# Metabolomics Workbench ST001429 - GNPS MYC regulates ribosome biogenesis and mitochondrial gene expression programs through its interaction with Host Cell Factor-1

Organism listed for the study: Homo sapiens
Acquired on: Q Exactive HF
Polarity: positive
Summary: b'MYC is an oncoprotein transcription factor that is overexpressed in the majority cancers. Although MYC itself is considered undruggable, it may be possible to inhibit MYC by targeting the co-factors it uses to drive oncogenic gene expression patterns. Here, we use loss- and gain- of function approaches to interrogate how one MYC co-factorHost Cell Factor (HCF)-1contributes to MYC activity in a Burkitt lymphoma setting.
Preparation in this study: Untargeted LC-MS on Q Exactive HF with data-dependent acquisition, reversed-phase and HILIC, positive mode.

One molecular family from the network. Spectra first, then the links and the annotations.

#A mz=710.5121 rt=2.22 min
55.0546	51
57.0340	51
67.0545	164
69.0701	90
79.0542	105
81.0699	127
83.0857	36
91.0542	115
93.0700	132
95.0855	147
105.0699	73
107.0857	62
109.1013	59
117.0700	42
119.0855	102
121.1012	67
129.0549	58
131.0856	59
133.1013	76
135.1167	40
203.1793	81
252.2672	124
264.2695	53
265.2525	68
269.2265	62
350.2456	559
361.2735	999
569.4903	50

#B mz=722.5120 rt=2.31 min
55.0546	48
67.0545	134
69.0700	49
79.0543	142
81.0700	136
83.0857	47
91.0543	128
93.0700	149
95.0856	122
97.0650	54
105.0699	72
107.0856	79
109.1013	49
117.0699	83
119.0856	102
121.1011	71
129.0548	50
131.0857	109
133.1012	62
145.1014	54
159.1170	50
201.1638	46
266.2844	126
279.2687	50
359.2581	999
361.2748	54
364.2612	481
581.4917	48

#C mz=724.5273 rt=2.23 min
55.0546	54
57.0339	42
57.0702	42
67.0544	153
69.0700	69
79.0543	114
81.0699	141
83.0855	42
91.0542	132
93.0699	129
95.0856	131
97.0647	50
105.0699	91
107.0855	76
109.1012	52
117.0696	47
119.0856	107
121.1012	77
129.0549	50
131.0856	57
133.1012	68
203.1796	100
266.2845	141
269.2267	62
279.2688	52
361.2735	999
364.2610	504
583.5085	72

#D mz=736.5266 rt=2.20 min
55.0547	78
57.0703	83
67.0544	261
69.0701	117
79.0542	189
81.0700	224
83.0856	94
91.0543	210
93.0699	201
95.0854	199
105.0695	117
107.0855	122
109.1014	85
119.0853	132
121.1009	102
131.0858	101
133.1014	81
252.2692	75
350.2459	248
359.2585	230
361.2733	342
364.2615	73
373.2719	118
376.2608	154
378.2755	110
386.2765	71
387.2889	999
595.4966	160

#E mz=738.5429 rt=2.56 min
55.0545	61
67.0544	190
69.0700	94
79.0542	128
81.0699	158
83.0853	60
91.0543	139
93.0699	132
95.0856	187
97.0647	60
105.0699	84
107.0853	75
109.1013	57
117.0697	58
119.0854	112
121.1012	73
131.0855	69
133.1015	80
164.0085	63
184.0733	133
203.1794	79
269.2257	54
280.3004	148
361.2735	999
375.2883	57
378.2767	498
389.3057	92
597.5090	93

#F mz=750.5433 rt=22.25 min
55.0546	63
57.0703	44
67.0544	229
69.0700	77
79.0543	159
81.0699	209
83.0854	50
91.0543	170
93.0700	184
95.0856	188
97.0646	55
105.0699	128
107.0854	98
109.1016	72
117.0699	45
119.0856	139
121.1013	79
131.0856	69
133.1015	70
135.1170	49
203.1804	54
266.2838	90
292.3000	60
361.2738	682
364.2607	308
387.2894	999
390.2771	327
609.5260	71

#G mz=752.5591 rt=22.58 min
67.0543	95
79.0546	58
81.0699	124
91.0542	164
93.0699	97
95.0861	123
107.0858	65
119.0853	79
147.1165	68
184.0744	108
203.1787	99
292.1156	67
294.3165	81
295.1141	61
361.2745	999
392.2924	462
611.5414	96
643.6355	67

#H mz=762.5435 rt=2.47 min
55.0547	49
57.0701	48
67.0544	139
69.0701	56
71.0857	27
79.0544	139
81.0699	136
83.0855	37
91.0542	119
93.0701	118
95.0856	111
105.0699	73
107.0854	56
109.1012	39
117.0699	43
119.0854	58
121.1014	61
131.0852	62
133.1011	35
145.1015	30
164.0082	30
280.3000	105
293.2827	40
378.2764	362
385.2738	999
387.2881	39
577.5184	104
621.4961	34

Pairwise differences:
C = A +CH2 (14.0153)
C = B +H2 (2.0154)
E = C +CH2 (14.0156)
G = A +C3H6 (42.0471)
F = B +C2H4 (28.0314)
H = E +C2 (24.0005)
F = D +CH2 (14.0168)

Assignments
C: Lipid PE O-36:5 (C41H74NO7P, [M+H]+); chains and positions are not fixed.
A: Ion formula C40H73NO7P+; adduct and structure open. Class: Glycerophospholipids.
B: Ion formula C41H73NO7P+; adduct and structure open. Class: Glycerophospholipids.
E: Ion formula C42H77NO7P+; adduct and structure open. Class: Glycerophospholipids.
G: Ion formula C43H79NO7P+; adduct and structure open. Class: Glycerophospholipids.
F: Lipid PE O-38:6 (C43H76NO7P, [M+H]+); chains and positions are not fixed.
H: Ion formula C44H77NO7P+; adduct and structure open. Class: Glycerophospholipids.
D: Ion formula C42H75NO7P+; adduct and structure open. Class: Glycerophospholipids.
